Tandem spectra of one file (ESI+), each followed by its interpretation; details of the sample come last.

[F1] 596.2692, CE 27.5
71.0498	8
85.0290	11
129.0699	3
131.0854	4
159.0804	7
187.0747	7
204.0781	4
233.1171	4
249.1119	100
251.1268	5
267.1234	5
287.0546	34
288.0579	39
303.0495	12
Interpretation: C29H42NO12+; most likely C29H38O12 as [M+NH4]+. No structure assigned. Likely class: Lignan glycosides.
Assigned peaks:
m/z 303.0495 C15H11O7+
m/z 287.0546 C15H11O6+
m/z 267.1234 C14H19O5+
m/z 249.1119 C14H17O4+
m/z 233.1171 C14H17O3+
m/z 187.0747 C12H11O2+
m/z 159.0804 C11H11O+
m/z 131.0854 C10H11+
m/z 85.0290 C4H5O2+
m/z 71.0498 C4H7O+

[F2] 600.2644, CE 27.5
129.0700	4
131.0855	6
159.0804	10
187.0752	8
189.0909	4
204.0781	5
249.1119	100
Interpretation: C28H42NO13+; most likely C28H38O13 as [M+NH4]+. No structure assigned. Likely class: Lignan glycosides.
Chance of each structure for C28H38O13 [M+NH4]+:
0.26 Lyoniresinol 9'-glucoside, COc1cc(C2c3c(cc(OC)c(O)c3OC)CC(CO)C2COC2OC(CO)C(O)C(O)C2O)cc(OC)c1O
0.07 Lyoniresinol 9-glucoside, COc1cc(C2c3c(cc(OC)c(O)c3OC)CC(COC3OC(CO)C(O)C(O)C3O)C2CO)cc(OC)c1O
0.67 not listed
Assigned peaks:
m/z 249.1119 C14H17O4+
m/z 187.0752 C12H11O2+
m/z 159.0804 C11H11O+
m/z 131.0855 C10H11+
m/z 129.0700 C10H9+

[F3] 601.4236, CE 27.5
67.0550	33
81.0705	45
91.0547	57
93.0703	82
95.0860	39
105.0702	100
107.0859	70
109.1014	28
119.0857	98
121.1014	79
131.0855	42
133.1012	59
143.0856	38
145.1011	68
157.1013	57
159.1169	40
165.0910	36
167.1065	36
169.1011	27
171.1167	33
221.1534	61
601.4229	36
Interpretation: Composition C40H57O4+; not identified further.
Assigned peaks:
m/z 601.4229 C40H57O4+ (precursor)
m/z 221.1534 C14H21O2+
m/z 171.1167 C13H15+
m/z 169.1011 C13H13+
m/z 167.1065 C10H15O2+
m/z 165.0910 C10H13O2+
m/z 159.1169 C12H15+
m/z 157.1013 C12H13+
m/z 145.1011 C11H13+
m/z 143.0856 C11H11+
m/z 133.1012 C10H13+
m/z 131.0855 C10H11+
m/z 121.1014 C9H13+
m/z 119.0857 C9H11+
m/z 109.1014 C8H13+
m/z 107.0859 C8H11+
m/z 105.0702 C8H9+
m/z 95.0860 C7H11+
m/z 93.0703 C7H9+
m/z 91.0547 C7H7+
m/z 81.0705 C6H9+
m/z 67.0550 C5H7+

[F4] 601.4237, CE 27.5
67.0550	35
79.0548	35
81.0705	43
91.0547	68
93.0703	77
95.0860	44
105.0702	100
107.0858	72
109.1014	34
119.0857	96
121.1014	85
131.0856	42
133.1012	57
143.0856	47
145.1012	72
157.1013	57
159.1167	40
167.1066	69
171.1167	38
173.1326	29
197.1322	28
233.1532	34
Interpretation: Composition C40H57O4+; not identified further. Likely class: Prenol lipids.
Assigned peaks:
m/z 233.1532 C15H21O2+
m/z 197.1322 C15H17+
m/z 173.1326 C13H17+
m/z 171.1167 C13H15+
m/z 167.1066 C10H15O2+
m/z 159.1167 C12H15+
m/z 157.1013 C12H13+
m/z 145.1012 C11H13+
m/z 143.0856 C11H11+
m/z 133.1012 C10H13+
m/z 131.0856 C10H11+
m/z 121.1014 C9H13+
m/z 119.0857 C9H11+
m/z 109.1014 C8H13+
m/z 107.0858 C8H11+
m/z 105.0702 C8H9+
m/z 95.0860 C7H11+
m/z 93.0703 C7H9+
m/z 91.0547 C7H7+
m/z 81.0705 C6H9+
m/z 79.0548 C6H7+
m/z 67.0550 C5H7+

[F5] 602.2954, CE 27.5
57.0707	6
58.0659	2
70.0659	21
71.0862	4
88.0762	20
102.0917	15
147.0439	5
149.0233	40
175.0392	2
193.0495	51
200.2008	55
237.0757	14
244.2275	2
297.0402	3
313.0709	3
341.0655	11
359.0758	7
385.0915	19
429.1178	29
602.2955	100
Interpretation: Formula only (level 4): ion C32H44NO10+; adduct uncertain.
Assigned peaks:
m/z 602.2955 C32H44NO10+ (precursor)
m/z 429.1178 C22H21O9+
m/z 385.0915 C20H17O8+
m/z 359.0758 C18H15O8+
m/z 341.0655 C18H13O7+
m/z 313.0709 C17H13O6+
m/z 297.0402 C16H9O6+
m/z 237.0757 C12H13O5+
m/z 200.2008 C12H26NO+
m/z 193.0495 C10H9O4+
m/z 149.0233 C8H5O3+
m/z 147.0439 C9H7O2+
m/z 102.0917 C5H12NO+
m/z 88.0762 C4H10NO+
m/z 71.0862 C5H11+
m/z 70.0659 C4H8N+
m/z 57.0707 C4H9+

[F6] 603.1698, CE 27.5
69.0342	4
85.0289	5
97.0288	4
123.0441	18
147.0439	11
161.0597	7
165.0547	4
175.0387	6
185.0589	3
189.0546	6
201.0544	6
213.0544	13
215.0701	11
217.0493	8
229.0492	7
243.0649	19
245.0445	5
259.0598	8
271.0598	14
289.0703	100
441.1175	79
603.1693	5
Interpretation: C29H31O14+; most likely C29H30O14 as [M+H]+. No structure assigned.
Assigned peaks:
m/z 603.1693 C29H31O14+ (precursor)
m/z 441.1175 C23H21O9+
m/z 289.0703 C15H13O6+
m/z 271.0598 C15H11O5+
m/z 259.0598 C14H11O5+
m/z 245.0445 C13H9O5+
m/z 243.0649 C14H11O4+
m/z 229.0492 C13H9O4+
m/z 217.0493 C12H9O4+
m/z 215.0701 C13H11O3+
m/z 213.0544 C13H9O3+
m/z 201.0544 C12H9O3+
m/z 189.0546 C11H9O3+
m/z 175.0387 C10H7O3+
m/z 161.0597 C10H9O2+
m/z 147.0439 C9H7O2+
m/z 123.0441 C7H7O2+
m/z 85.0289 C4H5O2+

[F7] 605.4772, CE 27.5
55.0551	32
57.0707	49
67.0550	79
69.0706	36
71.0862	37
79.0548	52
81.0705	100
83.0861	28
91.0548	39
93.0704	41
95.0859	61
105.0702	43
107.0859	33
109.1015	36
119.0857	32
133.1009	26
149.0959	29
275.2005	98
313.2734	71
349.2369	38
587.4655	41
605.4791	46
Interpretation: Composition C37H65O6+; not identified further.
Assigned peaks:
m/z 605.4791 C37H65O6+ (precursor)
m/z 587.4655 C37H63O5+ loss of H2O
m/z 349.2369 C21H33O4+
m/z 313.2734 C19H37O3+
m/z 275.2005 C18H27O2+
m/z 149.0959 C10H13O+
m/z 133.1009 C10H13+
m/z 119.0857 C9H11+
m/z 109.1015 C8H13+
m/z 107.0859 C8H11+
m/z 105.0702 C8H9+
m/z 95.0859 C7H11+
m/z 93.0704 C7H9+
m/z 91.0548 C7H7+
m/z 83.0861 C6H11+
m/z 81.0705 C6H9+
m/z 79.0548 C6H7+
m/z 71.0862 C5H11+
m/z 69.0706 C5H9+
m/z 67.0550 C5H7+
m/z 57.0707 C4H9+
m/z 55.0551 C4H7+

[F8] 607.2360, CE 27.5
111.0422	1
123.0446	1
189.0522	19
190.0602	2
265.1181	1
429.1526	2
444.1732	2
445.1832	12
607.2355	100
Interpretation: C28H40NaO13+; most likely C28H40O13 as [M+Na]+. No structure assigned. Likely class: Lignan glycosides.
Chance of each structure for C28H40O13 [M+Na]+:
0.45 COc1cc(CC(CO)C(CO)Cc2cc(OC)c(OC3OC(CO)C(O)C(O)C3O)c(OC)c2)cc(OC)c1O
0.04 COCC(Cc1cc(OC)c(O)c(OC)c1)C(COC1OC(CO)C(O)C(O)C1O)Cc1cc(O)c(O)c(OC)c1
0.03 COc1cc(CC(CO)C(COC2OC(CO)C(O)C(O)C2O)Cc2cc(OC)c(O)c(OC)c2)cc(OC)c1O
0.48 not listed
Assigned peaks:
m/z 607.2355 C28H40NaO13+ (precursor)
m/z 445.1832 C22H30NaO8+
m/z 429.1526 C21H26NaO8+
m/z 190.0602 C9H11NaO3+•
m/z 189.0522 C9H10NaO3+

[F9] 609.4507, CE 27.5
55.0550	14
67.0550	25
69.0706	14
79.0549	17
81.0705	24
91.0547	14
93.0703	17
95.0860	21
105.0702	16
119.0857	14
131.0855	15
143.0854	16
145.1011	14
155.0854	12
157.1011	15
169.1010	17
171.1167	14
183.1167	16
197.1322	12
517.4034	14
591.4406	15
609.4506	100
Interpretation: Composition C39H61O5+; not identified further.
Assigned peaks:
m/z 609.4506 C39H61O5+ (precursor)
m/z 591.4406 C39H59O4+ loss of H2O
m/z 517.4034 C36H53O2+ loss of C3H8O3
m/z 197.1322 C15H17+
m/z 183.1167 C14H15+
m/z 171.1167 C13H15+
m/z 169.1010 C13H13+
m/z 157.1011 C12H13+
m/z 155.0854 C12H11+
m/z 145.1011 C11H13+
m/z 143.0854 C11H11+
m/z 131.0855 C10H11+
m/z 119.0857 C9H11+
m/z 105.0702 C8H9+
m/z 95.0860 C7H11+
m/z 93.0703 C7H9+
m/z 91.0547 C7H7+
m/z 81.0705 C6H9+
m/z 79.0549 C6H7+
m/z 69.0706 C5H9+
m/z 67.0550 C5H7+
m/z 55.0550 C4H7+

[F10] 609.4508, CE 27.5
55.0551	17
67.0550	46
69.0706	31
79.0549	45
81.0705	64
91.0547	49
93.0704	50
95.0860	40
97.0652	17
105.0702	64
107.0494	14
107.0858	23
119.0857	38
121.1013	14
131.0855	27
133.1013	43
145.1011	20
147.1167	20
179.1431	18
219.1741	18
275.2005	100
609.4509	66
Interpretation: Composition C39H61O5+; not identified further.
Assigned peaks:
m/z 609.4509 C39H61O5+ (precursor)
m/z 275.2005 C18H27O2+
m/z 219.1741 C15H23O+
m/z 179.1431 C12H19O+
m/z 147.1167 C11H15+
m/z 145.1011 C11H13+
m/z 133.1013 C10H13+
m/z 131.0855 C10H11+
m/z 121.1013 C9H13+
m/z 119.0857 C9H11+
m/z 107.0858 C8H11+
m/z 107.0494 C7H7O+
m/z 105.0702 C8H9+
m/z 97.0652 C6H9O+
m/z 95.0860 C7H11+
m/z 93.0704 C7H9+
m/z 91.0547 C7H7+
m/z 81.0705 C6H9+
m/z 79.0549 C6H7+
m/z 69.0706 C5H9+
m/z 67.0550 C5H7+
m/z 55.0551 C4H7+

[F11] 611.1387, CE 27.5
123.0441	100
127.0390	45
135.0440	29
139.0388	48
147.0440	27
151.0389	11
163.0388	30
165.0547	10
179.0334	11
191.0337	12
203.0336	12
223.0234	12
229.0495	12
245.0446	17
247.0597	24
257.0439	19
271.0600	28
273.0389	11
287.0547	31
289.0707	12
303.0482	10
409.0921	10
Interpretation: Composition C30H27O14+; not identified further.
Assigned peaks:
m/z 409.0921 C22H17O8+
m/z 289.0707 C15H13O6+
m/z 287.0547 C15H11O6+
m/z 273.0389 C14H9O6+
m/z 271.0600 C15H11O5+
m/z 257.0439 C14H9O5+
m/z 247.0597 C13H11O5+
m/z 245.0446 C13H9O5+
m/z 229.0495 C13H9O4+
m/z 223.0234 C10H7O6+
m/z 203.0336 C11H7O4+
m/z 191.0337 C10H7O4+
m/z 179.0334 C9H7O4+
m/z 165.0547 C9H9O3+
m/z 163.0388 C9H7O3+
m/z 151.0389 C8H7O3+
m/z 147.0440 C9H7O2+
m/z 139.0388 C7H7O3+
m/z 135.0440 C8H7O2+
m/z 127.0390 C6H7O3+
m/z 123.0441 C7H7O2+

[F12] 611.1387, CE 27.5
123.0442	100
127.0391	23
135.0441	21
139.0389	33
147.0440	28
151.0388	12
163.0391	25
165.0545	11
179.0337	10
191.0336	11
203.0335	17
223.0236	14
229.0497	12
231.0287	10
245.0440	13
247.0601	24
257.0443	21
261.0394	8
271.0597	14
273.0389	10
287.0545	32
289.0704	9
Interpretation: Composition C30H27O14+; not identified further.
Assigned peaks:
m/z 289.0704 C15H13O6+
m/z 287.0545 C15H11O6+
m/z 273.0389 C14H9O6+
m/z 271.0597 C15H11O5+
m/z 261.0394 C13H9O6+
m/z 257.0443 C14H9O5+
m/z 247.0601 C13H11O5+
m/z 245.0440 C13H9O5+
m/z 231.0287 C12H7O5+
m/z 229.0497 C13H9O4+
m/z 223.0236 C10H7O6+
m/z 203.0335 C11H7O4+
m/z 191.0336 C10H7O4+
m/z 179.0337 C9H7O4+
m/z 165.0545 C9H9O3+
m/z 163.0391 C9H7O3+
m/z 151.0388 C8H7O3+
m/z 147.0440 C9H7O2+
m/z 139.0389 C7H7O3+
m/z 135.0441 C8H7O2+
m/z 127.0391 C6H7O3+
m/z 123.0442 C7H7O2+

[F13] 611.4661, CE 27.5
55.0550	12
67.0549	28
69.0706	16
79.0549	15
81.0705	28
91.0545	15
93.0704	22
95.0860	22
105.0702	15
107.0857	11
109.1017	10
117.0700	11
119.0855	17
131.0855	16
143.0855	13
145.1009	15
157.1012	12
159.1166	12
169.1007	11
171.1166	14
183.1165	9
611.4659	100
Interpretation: Composition C39H63O5+; not identified further.
Assigned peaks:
m/z 611.4659 C39H63O5+ (precursor)
m/z 183.1165 C14H15+
m/z 171.1166 C13H15+
m/z 169.1007 C13H13+
m/z 159.1166 C12H15+
m/z 157.1012 C12H13+
m/z 145.1009 C11H13+
m/z 143.0855 C11H11+
m/z 131.0855 C10H11+
m/z 119.0855 C9H11+
m/z 117.0700 C9H9+
m/z 109.1017 C8H13+
m/z 107.0857 C8H11+
m/z 105.0702 C8H9+
m/z 95.0860 C7H11+
m/z 93.0704 C7H9+
m/z 91.0545 C7H7+
m/z 81.0705 C6H9+
m/z 79.0549 C6H7+
m/z 69.0706 C5H9+
m/z 67.0549 C5H7+
m/z 55.0550 C4H7+

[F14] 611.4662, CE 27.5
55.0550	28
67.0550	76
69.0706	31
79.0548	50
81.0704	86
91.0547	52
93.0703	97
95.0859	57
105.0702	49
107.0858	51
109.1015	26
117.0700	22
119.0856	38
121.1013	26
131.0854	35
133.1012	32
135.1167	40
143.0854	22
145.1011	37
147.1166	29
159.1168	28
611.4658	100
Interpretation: Composition C39H63O5+; not identified further.
Assigned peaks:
m/z 611.4658 C39H63O5+ (precursor)
m/z 159.1168 C12H15+
m/z 147.1166 C11H15+
m/z 145.1011 C11H13+
m/z 143.0854 C11H11+
m/z 135.1167 C10H15+
m/z 133.1012 C10H13+
m/z 131.0854 C10H11+
m/z 121.1013 C9H13+
m/z 119.0856 C9H11+
m/z 117.0700 C9H9+
m/z 109.1015 C8H13+
m/z 107.0858 C8H11+
m/z 105.0702 C8H9+
m/z 95.0859 C7H11+
m/z 93.0703 C7H9+
m/z 91.0547 C7H7+
m/z 81.0704 C6H9+
m/z 79.0548 C6H7+
m/z 69.0706 C5H9+
m/z 67.0550 C5H7+
m/z 55.0550 C4H7+

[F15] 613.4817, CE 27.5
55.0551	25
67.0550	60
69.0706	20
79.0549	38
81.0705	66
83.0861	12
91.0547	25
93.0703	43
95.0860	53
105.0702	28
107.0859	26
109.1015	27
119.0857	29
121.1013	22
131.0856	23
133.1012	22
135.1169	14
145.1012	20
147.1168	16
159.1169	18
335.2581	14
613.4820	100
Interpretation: C39H65O5+; most likely C39H64O5 as [M+H]+. No structure assigned. Likely class: Glycerolipids.
Assigned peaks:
m/z 613.4820 C39H65O5+ (precursor)
m/z 335.2581 C21H35O3+
m/z 159.1169 C12H15+
m/z 147.1168 C11H15+
m/z 145.1012 C11H13+
m/z 135.1169 C10H15+
m/z 133.1012 C10H13+
m/z 131.0856 C10H11+
m/z 121.1013 C9H13+
m/z 119.0857 C9H11+
m/z 109.1015 C8H13+
m/z 107.0859 C8H11+
m/z 105.0702 C8H9+
m/z 95.0860 C7H11+
m/z 93.0703 C7H9+
m/z 91.0547 C7H7+
m/z 83.0861 C6H11+
m/z 81.0705 C6H9+
m/z 79.0549 C6H7+
m/z 69.0706 C5H9+
m/z 67.0550 C5H7+
m/z 55.0551 C4H7+

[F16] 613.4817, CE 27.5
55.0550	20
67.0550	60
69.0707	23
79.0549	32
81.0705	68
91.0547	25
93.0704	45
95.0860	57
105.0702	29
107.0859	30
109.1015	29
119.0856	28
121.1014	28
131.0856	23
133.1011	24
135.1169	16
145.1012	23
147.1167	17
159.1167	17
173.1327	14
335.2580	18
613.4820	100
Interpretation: C39H65O5+; most likely C39H64O5 as [M+H]+. No structure assigned. Likely class: Glycerolipids.
Assigned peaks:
m/z 613.4820 C39H65O5+ (precursor)
m/z 335.2580 C21H35O3+
m/z 173.1327 C13H17+
m/z 159.1167 C12H15+
m/z 147.1167 C11H15+
m/z 145.1012 C11H13+
m/z 135.1169 C10H15+
m/z 133.1011 C10H13+
m/z 131.0856 C10H11+
m/z 121.1014 C9H13+
m/z 119.0856 C9H11+
m/z 109.1015 C8H13+
m/z 107.0859 C8H11+
m/z 105.0702 C8H9+
m/z 95.0860 C7H11+
m/z 93.0704 C7H9+
m/z 91.0547 C7H7+
m/z 81.0705 C6H9+
m/z 79.0549 C6H7+
m/z 69.0707 C5H9+
m/z 67.0550 C5H7+
m/z 55.0550 C4H7+

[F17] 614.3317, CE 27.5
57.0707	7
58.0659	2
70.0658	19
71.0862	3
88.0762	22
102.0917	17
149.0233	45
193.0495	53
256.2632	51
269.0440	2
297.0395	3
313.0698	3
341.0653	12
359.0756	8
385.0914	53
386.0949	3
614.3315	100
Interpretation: The ion is best explained as C34H48NO9+.
Assigned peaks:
m/z 614.3315 C34H48NO9+ (precursor)
m/z 385.0914 C20H17O8+
m/z 359.0756 C18H15O8+
m/z 341.0653 C18H13O7+
m/z 297.0395 C16H9O6+
m/z 269.0440 C15H9O5+
m/z 256.2632 C16H34NO+
m/z 193.0495 C10H9O4+
m/z 149.0233 C8H5O3+
m/z 102.0917 C5H12NO+
m/z 88.0762 C4H10NO+
m/z 71.0862 C5H11+
m/z 70.0658 C4H8N+
m/z 57.0707 C4H9+

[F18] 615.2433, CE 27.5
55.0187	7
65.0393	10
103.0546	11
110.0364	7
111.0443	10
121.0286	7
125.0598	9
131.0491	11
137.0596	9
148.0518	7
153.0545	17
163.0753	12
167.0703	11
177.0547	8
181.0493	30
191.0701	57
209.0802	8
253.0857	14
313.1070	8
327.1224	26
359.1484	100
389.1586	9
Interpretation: C32H39O12+; most likely C32H38O12 as [M+H]+. No structure assigned.
Chance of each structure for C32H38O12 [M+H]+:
0.21 COc1cc(C(=O)C(CO)Oc2c(OC)cc(C3Oc4c(OC)cc(CCCO)cc4C3CO)cc2OC)cc(OC)c1O (in silico)
0.79 not listed
Assigned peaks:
m/z 389.1586 C21H25O7+
m/z 359.1484 C20H23O6+
m/z 327.1224 C19H19O5+
m/z 313.1070 C18H17O5+
m/z 253.0857 C16H13O3+
m/z 209.0802 C11H13O4+
m/z 191.0701 C11H11O3+
m/z 181.0493 C9H9O4+
m/z 177.0547 C10H9O3+
m/z 167.0703 C9H11O3+
m/z 163.0753 C10H11O2+
m/z 153.0545 C8H9O3+
m/z 137.0596 C8H9O2+
m/z 131.0491 C9H7O+
m/z 125.0598 C7H9O2+
m/z 121.0286 C7H5O2+
m/z 111.0443 C6H7O2+
m/z 103.0546 C8H7+
m/z 65.0393 C5H5+
m/z 55.0187 C3H3O+

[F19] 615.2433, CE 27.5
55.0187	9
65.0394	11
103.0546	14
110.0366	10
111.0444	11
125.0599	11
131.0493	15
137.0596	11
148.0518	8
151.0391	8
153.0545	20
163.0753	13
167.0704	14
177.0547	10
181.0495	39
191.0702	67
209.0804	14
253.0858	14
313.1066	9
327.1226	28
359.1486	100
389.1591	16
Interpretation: C32H39O12+; most likely C32H38O12 as [M+H]+. No structure assigned.
Chance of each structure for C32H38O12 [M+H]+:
0.21 COc1cc(C(=O)C(CO)Oc2c(OC)cc(C3Oc4c(OC)cc(CCCO)cc4C3CO)cc2OC)cc(OC)c1O (in silico)
0.79 not listed
Assigned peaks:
m/z 389.1591 C21H25O7+
m/z 359.1486 C20H23O6+
m/z 327.1226 C19H19O5+
m/z 313.1066 C18H17O5+
m/z 253.0858 C16H13O3+
m/z 209.0804 C11H13O4+
m/z 191.0702 C11H11O3+
m/z 181.0495 C9H9O4+
m/z 177.0547 C10H9O3+
m/z 167.0704 C9H11O3+
m/z 163.0753 C10H11O2+
m/z 153.0545 C8H9O3+
m/z 151.0391 C8H7O3+
m/z 137.0596 C8H9O2+
m/z 131.0493 C9H7O+
m/z 125.0599 C7H9O2+
m/z 111.0444 C6H7O2+
m/z 110.0366 C6H6O2+•
m/z 103.0546 C8H7+
m/z 65.0394 C5H5+
m/z 55.0187 C3H3O+

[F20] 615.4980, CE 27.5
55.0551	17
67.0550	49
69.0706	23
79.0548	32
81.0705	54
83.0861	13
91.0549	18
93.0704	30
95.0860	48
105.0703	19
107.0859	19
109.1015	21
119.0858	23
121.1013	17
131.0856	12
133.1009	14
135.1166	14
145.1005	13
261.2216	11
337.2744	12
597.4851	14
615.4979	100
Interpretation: C39H67O5+; most likely C39H66O5 as [M+H]+. No structure assigned. Likely class: Glycerolipids.
Assigned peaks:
m/z 615.4979 C39H67O5+ (precursor)
m/z 337.2744 C21H37O3+
m/z 261.2216 C18H29O+
m/z 145.1005 C11H13+
m/z 135.1166 C10H15+
m/z 133.1009 C10H13+
m/z 131.0856 C10H11+
m/z 121.1013 C9H13+
m/z 119.0858 C9H11+
m/z 109.1015 C8H13+
m/z 107.0859 C8H11+
m/z 105.0703 C8H9+
m/z 95.0860 C7H11+
m/z 93.0704 C7H9+
m/z 91.0549 C7H7+
m/z 83.0861 C6H11+
m/z 81.0705 C6H9+
m/z 79.0548 C6H7+
m/z 69.0706 C5H9+
m/z 67.0550 C5H7+
m/z 55.0551 C4H7+

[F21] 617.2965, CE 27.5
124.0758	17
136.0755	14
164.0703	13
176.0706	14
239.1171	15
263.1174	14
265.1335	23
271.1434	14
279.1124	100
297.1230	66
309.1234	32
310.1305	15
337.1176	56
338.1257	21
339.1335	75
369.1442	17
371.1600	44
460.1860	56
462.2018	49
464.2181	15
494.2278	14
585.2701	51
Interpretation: C34H41N4O7+; most likely C34H40N4O7 as [M+H]+. No structure assigned. Likely class: Tetrapyrroles and derivatives.
Chance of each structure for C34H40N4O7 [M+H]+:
0.18 C=CC1=C(C)C(Cc2[nH]c(C3c4[nH]c(CC5NC(=O)C(C)=C5CC)c(C)c4C(=O)C3C(=O)OC)c(CCC(=O)O)c2C)NC1=O (in silico)
0.82 not listed
Assigned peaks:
m/z 585.2701 C33H37N4O6+ loss of CH4O
m/z 494.2278 C27H32N3O6+
m/z 464.2181 C26H30N3O5+
m/z 462.2018 C26H28N3O5+
m/z 460.1860 C26H26N3O5+
m/z 371.1600 C20H23N2O5+
m/z 369.1442 C20H21N2O5+
m/z 339.1335 C19H19N2O4+
m/z 338.1257 C19H18N2O4+•
m/z 337.1176 C19H17N2O4+
m/z 310.1305 C18H18N2O3+•
m/z 309.1234 C18H17N2O3+
m/z 297.1230 C17H17N2O3+
m/z 279.1124 C17H15N2O2+
m/z 271.1434 C16H19N2O2+
m/z 265.1335 C17H17N2O+
m/z 263.1174 C17H15N2O+
m/z 176.0706 C10H10NO2+
m/z 164.0703 C9H10NO2+
m/z 136.0755 C8H10NO+
m/z 124.0758 C7H10NO+

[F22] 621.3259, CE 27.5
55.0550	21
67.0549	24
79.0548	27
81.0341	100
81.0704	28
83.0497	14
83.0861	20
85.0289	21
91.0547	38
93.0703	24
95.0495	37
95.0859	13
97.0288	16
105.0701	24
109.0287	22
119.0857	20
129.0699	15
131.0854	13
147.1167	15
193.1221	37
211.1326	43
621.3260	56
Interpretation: Tentative composition C33H49O11+.
Assigned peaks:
m/z 621.3260 C33H49O11+ (precursor)
m/z 211.1326 C12H19O3+
m/z 193.1221 C12H17O2+
m/z 147.1167 C11H15+
m/z 131.0854 C10H11+
m/z 129.0699 C10H9+
m/z 119.0857 C9H11+
m/z 109.0287 C6H5O2+
m/z 105.0701 C8H9+
m/z 97.0288 C5H5O2+
m/z 95.0859 C7H11+
m/z 95.0495 C6H7O+
m/z 93.0703 C7H9+
m/z 91.0547 C7H7+
m/z 85.0289 C4H5O2+
m/z 83.0861 C6H11+
m/z 83.0497 C5H7O+
m/z 81.0704 C6H9+
m/z 81.0341 C5H5O+
m/z 79.0548 C6H7+
m/z 67.0549 C5H7+
m/z 55.0550 C4H7+

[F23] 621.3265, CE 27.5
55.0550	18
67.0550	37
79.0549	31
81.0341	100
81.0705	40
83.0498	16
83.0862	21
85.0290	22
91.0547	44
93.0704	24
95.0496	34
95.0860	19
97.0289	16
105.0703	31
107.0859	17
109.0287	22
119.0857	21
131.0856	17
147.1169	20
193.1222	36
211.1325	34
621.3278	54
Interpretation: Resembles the [M+H]+ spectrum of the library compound (C=C1CCC2C(C)(COC3OC(COC(=O)CC(=O)O)C(O)C(O)C3O)CCCC2(C)C1CCC1=CCOC1=O, m/z 567.2800); the precursor differs by +C4H6. So [M+H]+ of C33H48O11. The formula is firmer than the structure.
Assigned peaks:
m/z 621.3278 C33H49O11+ (precursor)
m/z 193.1222 C12H17O2+
m/z 147.1169 C11H15+
m/z 131.0856 C10H11+
m/z 119.0857 C9H11+
m/z 109.0287 C6H5O2+
m/z 107.0859 C8H11+
m/z 105.0703 C8H9+
m/z 97.0289 C5H5O2+
m/z 95.0860 C7H11+
m/z 95.0496 C6H7O+
m/z 93.0704 C7H9+
m/z 91.0547 C7H7+
m/z 85.0290 C4H5O2+
m/z 83.0862 C6H11+
m/z 83.0498 C5H7O+
m/z 81.0705 C6H9+
m/z 81.0341 C5H5O+
m/z 79.0549 C6H7+
m/z 67.0550 C5H7+
m/z 55.0550 C4H7+

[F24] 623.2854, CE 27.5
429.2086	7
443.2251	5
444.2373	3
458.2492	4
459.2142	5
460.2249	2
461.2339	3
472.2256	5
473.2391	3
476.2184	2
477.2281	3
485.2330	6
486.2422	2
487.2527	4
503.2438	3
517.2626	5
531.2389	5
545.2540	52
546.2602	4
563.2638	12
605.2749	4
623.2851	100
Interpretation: C36H39N4O6+; most likely C36H38N4O6 as [M+H]+. No structure assigned. Likely class: Tetrapyrroles and derivatives.
Chance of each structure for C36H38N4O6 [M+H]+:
0.10 C=Cc1c(C)c2cc3nc(cc4nc(cc5[nH]c(cc1[nH]2)c(C)c5CCC(=O)O)C(CCC(=O)O)=C4C)C(C)=C3C(C)OC(C)=O
0.05 C=Cc1c(C)c2cc3nc(cc4nc(cc5[nH]c(cc1[nH]2)c(C)c5C(C)OC(C)=O)C(C)=C4CCC(=O)O)C(CCC(=O)O)=C3C
0.85 not listed
Assigned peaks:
m/z 623.2851 C36H39N4O6+ (precursor)
m/z 605.2749 C36H37N4O5+ loss of H2O
m/z 563.2638 C34H35N4O4+ loss of C2H4O2
m/z 545.2540 C34H33N4O3+ loss of C2H6O3
m/z 531.2389 C33H31N4O3+ loss of C3H8O3
m/z 486.2422 C34H32NO2+
m/z 476.2184 C27H30N3O5+
m/z 473.2391 C24H33N4O6+
m/z 461.2339 C30H29N4O+
m/z 458.2492 C33H32NO+
m/z 429.2086 C29H25N4+

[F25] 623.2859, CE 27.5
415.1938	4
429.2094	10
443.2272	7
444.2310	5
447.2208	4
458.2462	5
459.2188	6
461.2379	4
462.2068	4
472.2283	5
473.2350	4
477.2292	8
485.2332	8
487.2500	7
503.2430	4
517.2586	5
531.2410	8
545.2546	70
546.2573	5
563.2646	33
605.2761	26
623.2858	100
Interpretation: C36H39N4O6+; most likely C36H38N4O6 as [M+H]+. No structure assigned. Likely class: Tetrapyrroles and derivatives.
Chance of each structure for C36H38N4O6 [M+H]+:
0.10 C=Cc1c(C)c2cc3nc(cc4nc(cc5[nH]c(cc1[nH]2)c(C)c5CCC(=O)O)C(CCC(=O)O)=C4C)C(C)=C3C(C)OC(C)=O
0.05 C=Cc1c(C)c2cc3nc(cc4nc(cc5[nH]c(cc1[nH]2)c(C)c5C(C)OC(C)=O)C(C)=C4CCC(=O)O)C(CCC(=O)O)=C3C
0.85 not listed
Assigned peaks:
m/z 623.2858 C36H39N4O6+ (precursor)
m/z 605.2761 C36H37N4O5+ loss of H2O
m/z 563.2646 C34H35N4O4+ loss of C2H4O2
m/z 545.2546 C34H33N4O3+ loss of C2H6O3
m/z 477.2292 C30H29N4O2+
m/z 473.2350 C31H29N4O+
m/z 472.2283 C33H30NO2+
m/z 462.2068 C31H28NO3+
m/z 459.2188 C30H27N4O+
m/z 429.2094 C31H27NO+•

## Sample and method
Organism listed for the study: Cinnamomum camphora
Instrument: Q Exactive
Study: Reference metabolome of Cinnamomum camphora, several tissues, redundant spectra removed
